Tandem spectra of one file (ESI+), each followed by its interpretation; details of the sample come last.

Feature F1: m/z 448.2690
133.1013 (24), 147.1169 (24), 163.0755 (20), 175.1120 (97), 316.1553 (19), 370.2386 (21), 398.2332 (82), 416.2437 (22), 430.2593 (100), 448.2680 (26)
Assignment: Composition C25H38NO6+; not identified further. tR 10.5 min.
Annotated peaks: 147.1169: C11H15+; 163.0755: C10H11O2+; 175.1120: C12H15O+; 316.1553: C18H22NO4+ (loss of C7H16O2); 370.2386: C23H32NO3+ (loss of C2H6O3); 398.2332: C24H32NO4+ (loss of CH6O2); 416.2437: C24H34NO5+ (loss of CH4O); 430.2593: C25H36NO5+ (loss of H2O); 448.2680: C25H38NO6+ precursor

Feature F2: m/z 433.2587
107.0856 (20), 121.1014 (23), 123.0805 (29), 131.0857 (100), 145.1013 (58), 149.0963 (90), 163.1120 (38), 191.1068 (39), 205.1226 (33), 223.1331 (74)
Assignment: Composition C25H37O6+; not identified further. tR 10.7 min.
Annotated peaks: 107.0856: C8H11+; 145.1013: C11H13+; 149.0963: C10H13O+; 163.1120: C11H15O+; 191.1068: C12H15O2+; 205.1226: C13H17O2+; 223.1331: C13H19O3+

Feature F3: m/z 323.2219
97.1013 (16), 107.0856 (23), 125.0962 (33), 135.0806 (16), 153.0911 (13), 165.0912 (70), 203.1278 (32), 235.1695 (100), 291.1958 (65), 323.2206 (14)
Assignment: Likely formula C19H30O4 ([M+H]+, ion C19H31O4+). tR 10.8 min.
Annotated peaks: 97.1013: C7H13+; 107.0856: C8H11+; 125.0962: C8H13O+ (loss of C11H18O3); 135.0806: C9H11O+ (loss of C10H20O3); 153.0911: C9H13O2+ (loss of C10H18O2); 165.0912: C10H13O2+ (loss of C9H18O2); 203.1278: C10H19O4+ (loss of C9H12); 235.1695: C15H23O2+ (loss of C4H8O2); 291.1958: C18H27O3+ (loss of CH4O); 323.2206: C19H31O4+ precursor

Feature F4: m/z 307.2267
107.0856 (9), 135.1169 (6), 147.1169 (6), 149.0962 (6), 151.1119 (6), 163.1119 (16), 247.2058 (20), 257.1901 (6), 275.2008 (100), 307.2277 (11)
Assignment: Likely formula C19H30O3 ([M+H]+, ion C19H31O3+). tR 10.6 min.
Annotated peaks: 107.0856: C8H11+; 135.1169: C10H15+ (loss of C9H16O3); 147.1169: C11H15+ (loss of C8H16O3); 149.0962: C10H13O+ (loss of C9H18O2); 151.1119: C10H15O+ (loss of C9H16O2); 163.1119: C11H15O+ (loss of C8H16O2); 247.2058: C17H27O+ (loss of C2H4O2); 257.1901: C18H25O+ (loss of CH6O2); 275.2008: C18H27O2+ (loss of CH4O); 307.2277: C19H31O3+ precursor

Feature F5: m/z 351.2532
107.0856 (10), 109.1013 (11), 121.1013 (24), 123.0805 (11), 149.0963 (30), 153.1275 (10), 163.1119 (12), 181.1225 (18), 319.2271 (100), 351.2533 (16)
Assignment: Likely formula C21H34O4 ([M+H]+, ion C21H35O4+). tR 10.5 min.
Annotated peaks: 107.0856: C8H11+; 109.1013: C8H13+; 149.0963: C10H13O+; 153.1275: C10H17O+ (loss of C11H18O3); 163.1119: C11H15O+ (loss of C10H20O3); 181.1225: C11H17O2+ (loss of C10H18O2); 319.2271: C20H31O3+ (loss of CH4O); 351.2533: C21H35O4+ precursor

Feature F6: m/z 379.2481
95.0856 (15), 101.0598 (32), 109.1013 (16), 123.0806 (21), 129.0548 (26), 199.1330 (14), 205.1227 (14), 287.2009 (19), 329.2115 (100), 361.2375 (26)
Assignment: Composition C22H35O5+; not identified further. tR 10.6 min.
Annotated peaks: 95.0856: C7H11+; 101.0598: C5H9O2+; 109.1013: C8H13+; 129.0548: C6H9O3+; 199.1330: C11H19O3+ (loss of C11H16O2); 205.1227: C13H17O2+ (loss of C9H18O3); 287.2009: C19H27O2+ (loss of C3H8O3); 329.2115: C21H29O3+ (loss of CH6O2); 361.2375: C22H33O4+ (loss of H2O)

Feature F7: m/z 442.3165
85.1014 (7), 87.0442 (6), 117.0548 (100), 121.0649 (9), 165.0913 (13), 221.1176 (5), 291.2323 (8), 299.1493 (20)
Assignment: Likely formula C24H40O6 ([M+NH4]+, ion C24H44NO6+). Likely class: Phenol ethers. tR 10.9 min.
Possible structures for C24H40O6 [M+NH4]+ (probability): CCCCCCCCCc1ccc(OCCOCCOCCOCC(=O)OC)cc1 0.43; CCCCCCC(C)(C)c1ccc(OCCOCCOCCOCC(=O)OC)cc1 (in silico) 0.04; something else 0.53
Annotated peaks: 85.1014: C6H13+; 87.0442: C4H7O2+; 117.0548: C5H9O3+; 121.0649: C8H9O+; 165.0913: C10H13O2+; 221.1176: C13H17O3+; 291.2323: C19H31O2+ (loss of C5H13NO4); 299.1493: C15H23O6+ (loss of C9H21N)

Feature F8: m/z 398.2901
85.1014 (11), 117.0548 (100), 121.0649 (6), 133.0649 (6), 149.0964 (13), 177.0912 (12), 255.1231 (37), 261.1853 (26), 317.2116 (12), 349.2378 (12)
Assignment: Likely formula C22H36O5 ([M+NH4]+, ion C22H40NO5+). tR 10.9 min.
Annotated peaks: 85.1014: C6H13+; 117.0548: C5H9O3+; 121.0649: C8H9O+; 133.0649: C9H9O+; 149.0964: C10H13O+; 177.0912: C11H13O2+; 255.1231: C13H19O5+ (loss of C9H21N); 317.2116: C20H29O3+ (loss of C2H11NO2); 349.2378: C21H33O4+ (loss of CH7NO)

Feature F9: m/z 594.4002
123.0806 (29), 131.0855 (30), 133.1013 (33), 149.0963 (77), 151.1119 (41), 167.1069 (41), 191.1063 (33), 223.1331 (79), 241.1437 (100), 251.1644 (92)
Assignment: Composition C33H56NO8+; not identified further. tR 10.7 min.
Possible structures for C33H55NO8 [M+H]+ (probability): Discodermolide, C=CC=CC(C)C(OC(N)=O)C(C)C(O)C(C)CC(C)=CC(C)C(O)C(C)C=CC(O)CC1OC(=O)C(C)C(O)C1C 0.30; something else 0.70
Annotated peaks: 149.0963: C10H13O+; 151.1119: C10H15O+; 167.1069: C10H15O2+; 191.1063: C12H15O2+; 223.1331: C13H19O3+; 241.1437: C13H21O4+; 251.1644: C15H23O3+

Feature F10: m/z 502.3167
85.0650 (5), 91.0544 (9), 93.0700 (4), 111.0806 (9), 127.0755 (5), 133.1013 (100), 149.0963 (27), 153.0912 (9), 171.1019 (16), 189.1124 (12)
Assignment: C29H40O6, [M+NH4]+: CCCc1ccc(C2OC(C(O)CO)C3OC(c4ccc(CCC)cc4)OC(CCC)C3O2)cc1 or an isomer (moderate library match). Belongs to Benzenoids / Benzene and substituted derivatives. tR 10.8 min.
Annotated peaks: 85.0650: C5H9O+; 91.0544: C7H7+; 149.0963: C10H13O+; 153.0912: C9H13O2+; 171.1019: C9H15O3+; 189.1124: C9H17O4+

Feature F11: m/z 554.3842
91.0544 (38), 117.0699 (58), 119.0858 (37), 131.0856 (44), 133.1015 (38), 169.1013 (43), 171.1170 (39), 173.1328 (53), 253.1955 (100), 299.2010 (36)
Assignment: Tentative composition C34H52NO5+. tR 10.9 min.
Annotated peaks: 91.0544: C7H7+; 117.0699: C9H9+; 119.0858: C9H11+; 169.1013: C13H13+; 171.1170: C13H15+; 173.1328: C13H17+; 253.1955: C19H25+; 299.2010: C20H27O2+

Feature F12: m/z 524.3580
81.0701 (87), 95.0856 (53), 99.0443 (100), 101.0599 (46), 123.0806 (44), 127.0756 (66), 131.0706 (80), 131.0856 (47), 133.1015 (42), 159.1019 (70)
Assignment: Composition C29H50NO7+; not identified further. tR 10.8 min.
Annotated peaks: 81.0701: C6H9+; 95.0856: C7H11+; 99.0443: C5H7O2+; 101.0599: C5H9O2+; 127.0756: C7H11O2+; 131.0706: C6H11O3+; 159.1019: C8H15O3+

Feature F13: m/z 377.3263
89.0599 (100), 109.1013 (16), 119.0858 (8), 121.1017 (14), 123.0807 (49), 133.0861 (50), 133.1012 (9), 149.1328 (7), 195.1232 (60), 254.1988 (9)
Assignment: Likely formula C21H44O5 ([M+H]+, ion C21H45O5+). Likely class: Organooxygen compounds. tR 11.0 min.
Possible structures for C21H44O5 [M+H]+ (probability): 2-[2-[2-(2-tridecoxyethoxy)ethoxy]ethoxy]ethanol, CCCCCCCCCCCCCOCCOCCOCCOCCO 0.51; something else 0.49
Annotated peaks: 109.1013: C8H13+; 119.0858: C9H11+; 149.1328: C11H17+; 195.1232: C8H19O5+ (loss of C13H26)

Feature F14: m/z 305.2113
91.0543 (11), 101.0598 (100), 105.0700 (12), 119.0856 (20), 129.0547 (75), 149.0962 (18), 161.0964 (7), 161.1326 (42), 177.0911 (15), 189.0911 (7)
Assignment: Composition C19H29O3+; not identified further. tR 10.7 min.
Annotated peaks: 91.0543: C7H7+; 101.0598: C5H9O2+; 105.0700: C8H9+; 119.0856: C9H11+ (loss of C10H18O3); 129.0547: C6H9O3+ (loss of C13H20); 149.0962: C10H13O+ (loss of C9H16O2); 161.0964: C11H13O+ (loss of C8H16O2); 161.1326: C12H17+ (loss of C7H12O3); 177.0911: C11H13O2+ (loss of C8H16O); 189.0911: C12H13O2+ (loss of C7H16O)

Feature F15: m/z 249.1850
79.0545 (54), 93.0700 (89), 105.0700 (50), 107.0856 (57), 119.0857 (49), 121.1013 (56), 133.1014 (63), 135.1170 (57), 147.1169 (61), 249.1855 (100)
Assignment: Composition C16H25O2+; not identified further. tR 10.7 min.
Annotated peaks: 79.0545: C6H7+ (loss of C10H18O2); 93.0700: C7H9+ (loss of C9H16O2); 105.0700: C8H9+ (loss of C8H16O2); 107.0856: C8H11+ (loss of C8H14O2); 119.0857: C9H11+ (loss of C7H14O2); 135.1170: C10H15+ (loss of C6H10O2); 147.1169: C11H15+ (loss of C5H10O2); 249.1855: C16H25O2+ precursor

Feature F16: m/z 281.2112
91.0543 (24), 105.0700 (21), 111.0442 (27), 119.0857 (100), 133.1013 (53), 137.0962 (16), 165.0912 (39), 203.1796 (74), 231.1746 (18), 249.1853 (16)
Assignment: Composition C17H29O3+; not identified further. tR 10.7 min.
Annotated peaks: 91.0543: C7H7+ (loss of C10H22O3); 105.0700: C8H9+ (loss of C9H20O3); 111.0442: C6H7O2+ (loss of C11H22O); 119.0857: C9H11+ (loss of C8H18O3); 137.0962: C9H13O+ (loss of C8H16O2); 165.0912: C10H13O2+ (loss of C7H16O); 203.1796: C15H23+ (loss of C2H6O3); 231.1746: C16H23O+ (loss of CH6O2); 249.1853: C16H25O2+ (loss of CH4O)

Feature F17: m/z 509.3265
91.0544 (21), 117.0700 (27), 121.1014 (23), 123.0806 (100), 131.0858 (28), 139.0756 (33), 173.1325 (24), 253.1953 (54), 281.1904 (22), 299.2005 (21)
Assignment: Tentative composition C32H45O5+. tR 10.9 min.
Annotated peaks: 91.0544: C7H7+; 117.0700: C9H9+; 139.0756: C8H11O2+; 173.1325: C13H17+; 253.1953: C19H25+; 281.1904: C20H25O+; 299.2005: C20H27O2+

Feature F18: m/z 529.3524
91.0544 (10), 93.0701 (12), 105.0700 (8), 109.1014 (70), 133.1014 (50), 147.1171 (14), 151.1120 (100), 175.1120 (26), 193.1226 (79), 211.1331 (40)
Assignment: Composition C32H49O6+; not identified further. Likely class: Carboxylic acids and derivatives. tR 10.9 min.
Annotated peaks: 91.0544: C7H7+; 93.0701: C7H9+; 105.0700: C8H9+; 109.1014: C8H13+; 147.1171: C11H15+; 151.1120: C10H15O+; 175.1120: C12H15O+; 193.1226: C12H17O2+; 211.1331: C12H19O3+

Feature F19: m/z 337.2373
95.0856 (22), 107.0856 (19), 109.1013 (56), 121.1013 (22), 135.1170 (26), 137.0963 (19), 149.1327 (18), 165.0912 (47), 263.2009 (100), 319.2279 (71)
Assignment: Composition C20H33O4+; not identified further. tR 10.6 min.
Annotated peaks: 95.0856: C7H11+; 107.0856: C8H11+; 109.1013: C8H13+; 135.1170: C10H15+; 137.0963: C9H13O+; 149.1327: C11H17+ (loss of C9H16O4); 165.0912: C10H13O2+ (loss of C10H20O2); 263.2009: C17H27O2+ (loss of C3H6O2); 319.2279: C20H31O3+ (loss of H2O)

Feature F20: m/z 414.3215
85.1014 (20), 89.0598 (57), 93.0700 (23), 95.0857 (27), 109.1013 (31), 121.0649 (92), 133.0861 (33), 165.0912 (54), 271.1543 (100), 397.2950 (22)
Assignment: Composition C23H44NO5+; not identified further. tR 10.6 min.
Annotated peaks: 85.1014: C6H13+; 93.0700: C7H9+; 95.0857: C7H11+; 109.1013: C8H13+; 121.0649: C8H9O+; 165.0912: C10H13O2+; 271.1543: C14H23O5+ (loss of C9H21N); 397.2950: C23H41O5+ (loss of NH3)

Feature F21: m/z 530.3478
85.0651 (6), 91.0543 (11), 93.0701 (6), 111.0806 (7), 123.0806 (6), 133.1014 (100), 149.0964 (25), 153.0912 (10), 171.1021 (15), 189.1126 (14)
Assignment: Composition C31H48NO6+; not identified further. Likely class: Benzene and substituted derivatives. tR 10.8 min.
Annotated peaks: 85.0651: C5H9O+; 91.0543: C7H7+; 93.0701: C7H9+; 111.0806: C7H11O+; 149.0964: C10H13O+; 153.0912: C9H13O2+; 171.1021: C9H15O3+; 189.1126: C9H17O4+

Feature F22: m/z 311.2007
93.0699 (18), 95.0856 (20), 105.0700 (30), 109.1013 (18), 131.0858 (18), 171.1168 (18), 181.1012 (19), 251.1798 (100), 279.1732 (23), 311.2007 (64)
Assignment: Composition C21H27O2+; not identified further. Likely class: Prenol lipids. tR 10.8 min.
Annotated peaks: 93.0699: C7H9+; 95.0856: C7H11+; 105.0700: C8H9+; 109.1013: C8H13+; 171.1168: C13H15+ (loss of C8H12O2); 181.1012: C14H13+ (loss of C7H14O2); 251.1798: C19H23+ (loss of C2H4O2); 311.2007: C21H27O2+ precursor

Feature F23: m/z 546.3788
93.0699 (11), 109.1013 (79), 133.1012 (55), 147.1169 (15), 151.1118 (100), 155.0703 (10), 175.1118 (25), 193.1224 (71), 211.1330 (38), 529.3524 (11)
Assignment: Likely formula C32H48O6 ([M+NH4]+, ion C32H52NO6+). tR 10.9 min.
Annotated peaks: 93.0699: C7H9+; 109.1013: C8H13+; 147.1169: C11H15+; 151.1118: C10H15O+; 155.0703: C8H11O3+; 175.1118: C12H15O+; 193.1224: C12H17O2+; 211.1330: C12H19O3+; 529.3524: C32H49O6+ (loss of NH3)

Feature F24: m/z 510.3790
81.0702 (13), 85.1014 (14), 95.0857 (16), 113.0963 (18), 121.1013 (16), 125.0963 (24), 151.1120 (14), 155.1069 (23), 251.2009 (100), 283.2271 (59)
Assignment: Composition C29H52NO6+; not identified further. tR 10.9 min.
Annotated peaks: 81.0702: C6H9+; 85.1014: C6H13+; 95.0857: C7H11+; 113.0963: C7H13O+; 125.0963: C8H13O+; 151.1120: C10H15O+; 155.1069: C9H15O2+; 251.2009: C16H27O2+; 283.2271: C17H31O3+

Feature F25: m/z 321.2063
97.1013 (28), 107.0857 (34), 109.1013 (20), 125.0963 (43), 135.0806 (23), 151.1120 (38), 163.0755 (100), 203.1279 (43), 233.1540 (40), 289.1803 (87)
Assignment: Likely formula C19H28O4 ([M+H]+, ion C19H29O4+). tR 10.8 min.
Annotated peaks: 97.1013: C7H13+; 107.0857: C8H11+; 109.1013: C8H13+; 125.0963: C8H13O+ (loss of C11H16O3); 135.0806: C9H11O+ (loss of C10H18O3); 151.1120: C10H15O+ (loss of C9H14O3); 163.0755: C10H11O2+ (loss of C9H18O2); 203.1279: C10H19O4+ (loss of C9H10); 233.1540: C15H21O2+ (loss of C4H8O2); 289.1803: C18H25O3+ (loss of CH4O)

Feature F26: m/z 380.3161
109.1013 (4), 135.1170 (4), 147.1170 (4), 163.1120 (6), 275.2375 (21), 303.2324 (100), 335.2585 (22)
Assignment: Composition C23H42NO3+; not identified further. tR 10.9 min.
Annotated peaks: 109.1013: C8H13+; 135.1170: C10H15+; 147.1170: C11H15+; 163.1120: C11H15O+; 275.2375: C19H31O+ (loss of C4H11NO2); 303.2324: C20H31O2+ (loss of C3H11NO); 335.2585: C21H35O3+ (loss of C2H7N)

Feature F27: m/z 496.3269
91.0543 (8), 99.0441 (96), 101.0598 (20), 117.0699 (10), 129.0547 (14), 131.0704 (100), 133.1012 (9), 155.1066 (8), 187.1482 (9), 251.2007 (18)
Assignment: Likely formula C27H42O7 ([M+NH4]+, ion C27H46NO7+). tR 10.6 min.
Annotated peaks: 91.0543: C7H7+; 99.0441: C5H7O2+; 101.0598: C5H9O2+; 117.0699: C9H9+; 129.0547: C6H9O3+; 131.0704: C6H11O3+; 155.1066: C9H15O2+; 187.1482: C14H19+; 251.2007: C16H27O2+

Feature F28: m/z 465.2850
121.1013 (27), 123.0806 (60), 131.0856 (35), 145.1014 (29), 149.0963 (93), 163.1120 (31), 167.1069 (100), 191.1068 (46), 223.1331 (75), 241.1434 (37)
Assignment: Composition C26H41O7+; not identified further. tR 10.6 min.
Annotated peaks: 145.1014: C11H13+; 149.0963: C10H13O+; 163.1120: C11H15O+; 167.1069: C10H15O2+; 191.1068: C12H15O2+; 223.1331: C13H19O3+; 241.1434: C13H21O4+

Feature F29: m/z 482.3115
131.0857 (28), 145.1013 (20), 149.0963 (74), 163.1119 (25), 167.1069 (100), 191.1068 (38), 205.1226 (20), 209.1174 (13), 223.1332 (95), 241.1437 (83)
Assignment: Likely formula C26H40O7 ([M+NH4]+, ion C26H44NO7+). tR 10.6 min.
Annotated peaks: 145.1013: C11H13+; 149.0963: C10H13O+; 163.1119: C11H15O+; 167.1069: C10H15O2+; 191.1068: C12H15O2+; 205.1226: C13H17O2+; 209.1174: C12H17O3+; 223.1332: C13H19O3+; 241.1437: C13H21O4+

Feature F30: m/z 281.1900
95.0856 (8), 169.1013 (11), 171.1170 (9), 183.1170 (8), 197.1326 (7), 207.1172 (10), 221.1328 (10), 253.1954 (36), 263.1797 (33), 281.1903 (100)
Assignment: Composition C20H25O+; not identified further. tR 10.6 min.
Annotated peaks: 95.0856: C7H11+ (loss of C13H14O); 169.1013: C13H13+ (loss of C7H12O); 171.1170: C13H15+ (loss of C7H10O); 183.1170: C14H15+ (loss of C6H10O); 197.1326: C15H17+ (loss of C5H8O); 207.1172: C16H15+ (loss of C4H10O); 221.1328: C17H17+ (loss of C3H8O); 253.1954: C19H25+ (loss of CO); 263.1797: C20H23+ (loss of H2O); 281.1903: C20H25O+ precursor

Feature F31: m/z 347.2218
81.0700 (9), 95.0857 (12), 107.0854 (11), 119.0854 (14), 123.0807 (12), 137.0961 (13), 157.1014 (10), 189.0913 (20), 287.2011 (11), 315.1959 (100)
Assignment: Composition C21H31O4+; not identified further. tR 10.9 min.
Possible structures for C21H30O4 [M+H]+ (probability): COC1OCC23CCC(C)C(C)(CCC4=CCOC4=O)C2CC=CC13 0.25; COC(=O)C=C1CCC2C(CC(=O)C3C(C)(C)C(=O)CCC23C)C1C 0.06; Clerodermic acid methyl ester, COC(=O)C1=CCCC2C1(C)CCC(C)C2(C)CCC1=CC(=O)OC1 0.06; C=C1CCCC2C1(C)C(=O)CC(C)C2(C)CCC1=CC(OC)OC1=O 0.05; something else 0.58
Annotated peaks: 81.0700: C6H9+; 95.0857: C7H11+; 107.0854: C8H11+; 119.0854: C9H11+; 137.0961: C9H13O+; 157.1014: C12H13+ (loss of C9H18O4); 189.0913: C12H13O2+ (loss of C9H18O2); 287.2011: C19H27O2+ (loss of C2H4O2); 315.1959: C20H27O3+ (loss of CH4O)

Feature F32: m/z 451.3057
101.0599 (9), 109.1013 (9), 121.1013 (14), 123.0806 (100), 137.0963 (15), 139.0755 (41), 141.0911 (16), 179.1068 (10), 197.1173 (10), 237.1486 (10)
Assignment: Tentative composition C26H43O6+. tR 10.5 min.
Annotated peaks: 101.0599: C5H9O2+; 109.1013: C8H13+; 137.0963: C9H13O+; 139.0755: C8H11O2+; 141.0911: C8H13O2+; 179.1068: C11H15O2+; 197.1173: C11H17O3+; 237.1486: C14H21O3+

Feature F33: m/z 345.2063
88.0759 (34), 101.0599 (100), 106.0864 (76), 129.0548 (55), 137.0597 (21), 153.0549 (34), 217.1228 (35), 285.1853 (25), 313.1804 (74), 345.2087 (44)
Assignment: Composition C21H29O4+; not identified further. tR 10.7 min.
Annotated peaks: 101.0599: C5H9O2+; 129.0548: C6H9O3+; 137.0597: C8H9O2+; 153.0549: C8H9O3+ (loss of C13H20O); 217.1228: C14H17O2+ (loss of C7H12O2); 285.1853: C19H25O2+ (loss of C2H4O2); 313.1804: C20H25O3+ (loss of CH4O); 345.2087: C21H29O4+ precursor

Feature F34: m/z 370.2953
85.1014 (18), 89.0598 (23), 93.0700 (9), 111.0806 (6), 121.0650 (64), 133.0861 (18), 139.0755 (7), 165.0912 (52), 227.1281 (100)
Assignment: Likely formula C21H36O4 ([M+NH4]+, ion C21H40NO4+). Likely class: Phenol ethers. tR 10.6 min.
Possible structures for C21H36O4 [M+NH4]+ (probability): CCCCCCC(C)(C)c1ccc(OCCOCCOCCO)cc1 0.29; something else 0.71
Annotated peaks: 85.1014: C6H13+; 93.0700: C7H9+; 111.0806: C7H11O+; 121.0650: C8H9O+; 139.0755: C8H11O2+; 165.0912: C10H13O2+; 227.1281: C12H19O4+ (loss of C9H21N)

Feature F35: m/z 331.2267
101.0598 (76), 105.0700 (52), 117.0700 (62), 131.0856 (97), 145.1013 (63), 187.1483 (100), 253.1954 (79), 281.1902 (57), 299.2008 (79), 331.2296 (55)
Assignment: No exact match. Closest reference: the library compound, CC1(C(=O)O)CCCC2(C)C1CCC13CC(CCC21)C1(CO)OC31 ([M+H-H2O]+ 317.2111), shifted by +14.0157 (+CH2). (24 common, 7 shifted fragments) That gives C21H31O3+. The formula is firmer than the structure. tR 10.6 min.
Annotated peaks: 105.0700: C8H9+; 117.0700: C9H9+; 145.1013: C11H13+ (loss of C10H18O3); 187.1483: C14H19+ (loss of C7H12O3); 253.1954: C19H25+ (loss of C2H6O3); 281.1902: C20H25O+ (loss of CH6O2); 299.2008: C20H27O2+ (loss of CH4O); 331.2296: C21H31O3+ precursor

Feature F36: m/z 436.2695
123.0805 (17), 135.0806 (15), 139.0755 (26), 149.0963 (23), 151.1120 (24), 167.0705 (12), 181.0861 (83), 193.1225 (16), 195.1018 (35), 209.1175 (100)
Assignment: Likely formula C24H34O6 ([M+NH4]+, ion C24H38NO6+). tR 10.5 min.
Annotated peaks: 135.0806: C9H11O+; 139.0755: C8H11O2+; 149.0963: C10H13O+; 151.1120: C10H15O+; 167.0705: C9H11O3+; 181.0861: C10H13O3+; 193.1225: C12H17O2+; 195.1018: C11H15O3+; 209.1175: C12H17O3+

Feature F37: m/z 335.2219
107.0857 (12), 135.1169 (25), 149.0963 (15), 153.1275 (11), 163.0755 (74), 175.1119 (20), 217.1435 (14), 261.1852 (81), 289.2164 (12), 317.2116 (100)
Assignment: Composition C20H31O4+; not identified further. tR 10.5 min.
Annotated peaks: 107.0857: C8H11+; 135.1169: C10H15+; 149.0963: C10H13O+ (loss of C10H18O3); 153.1275: C10H17O+ (loss of C10H14O3); 163.0755: C10H11O2+ (loss of C10H20O2); 175.1119: C12H15O+ (loss of C8H16O3); 217.1435: C11H21O4+ (loss of C9H10); 261.1852: C17H25O2+ (loss of C3H6O2); 289.2164: C19H29O2+ (loss of CH2O2); 317.2116: C20H29O3+ (loss of H2O)

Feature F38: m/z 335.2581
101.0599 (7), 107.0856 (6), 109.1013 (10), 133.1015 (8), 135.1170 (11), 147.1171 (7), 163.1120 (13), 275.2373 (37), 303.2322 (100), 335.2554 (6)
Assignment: Composition C21H35O3+; not identified further. tR 11.0 min.
Annotated peaks: 101.0599: C5H9O2+; 107.0856: C8H11+; 109.1013: C8H13+; 135.1170: C10H15+; 147.1171: C11H15+ (loss of C10H20O3); 163.1120: C11H15O+ (loss of C10H20O2); 275.2373: C19H31O+ (loss of C2H4O2); 303.2322: C20H31O2+ (loss of CH4O); 335.2554: C21H35O3+ precursor

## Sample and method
Sample origin: Pseudo-nitzschia cuspidata
MS platform: Q Exactive
Sample metadata: treatment: jasmonic acid; method: Q Exactive
Dataset: 220420 PcuspJA EnvMetabOrbi
MassIVE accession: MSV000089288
